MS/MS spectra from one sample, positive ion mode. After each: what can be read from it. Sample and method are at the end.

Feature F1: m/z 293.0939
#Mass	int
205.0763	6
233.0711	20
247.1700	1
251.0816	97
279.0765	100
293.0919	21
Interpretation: C17H13N2O3+; most likely C17H12N2O3 as [M+H]+. No structure assigned. It comes off at 3446 s.
Candidates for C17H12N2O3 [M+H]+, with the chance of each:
0.38 methyl 1-(furan-3-yl)-9H-pyrido[3,4-b]indole-3-carboxylate, COC(=O)c1cc2c([nH]c3ccccc32)c(-c2ccoc2)n1
0.21 methyl 1-(furan-2-yl)-9H-pyrido[3,4-b]indole-3-carboxylate, COC(=O)c1cc2c([nH]c3ccccc32)c(-c2ccco2)n1
0.41 not listed

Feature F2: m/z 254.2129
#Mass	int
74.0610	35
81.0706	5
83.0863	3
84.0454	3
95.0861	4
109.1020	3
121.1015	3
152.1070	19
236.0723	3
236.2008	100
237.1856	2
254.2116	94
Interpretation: Ion formula C15H28NO2+; adduct and structure open. It comes off at 3446 s.

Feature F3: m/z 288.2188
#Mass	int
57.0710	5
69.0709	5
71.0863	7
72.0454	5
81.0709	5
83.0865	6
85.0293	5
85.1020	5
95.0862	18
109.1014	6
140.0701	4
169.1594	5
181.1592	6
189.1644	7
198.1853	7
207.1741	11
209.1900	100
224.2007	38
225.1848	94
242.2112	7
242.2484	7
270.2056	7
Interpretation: Peaks explained: 225.1848 C14H25O2+, 209.1900 C14H25O+. Ion formula C15H30NO4+; adduct and structure open. It comes off at 3446 s.

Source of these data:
Organism or sample type: Streptomyces coelicolor
Instrument: Diones UltiMate 3000
Preparation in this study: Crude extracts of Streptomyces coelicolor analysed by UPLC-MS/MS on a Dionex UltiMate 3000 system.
Project: Streptomyces data August 2019
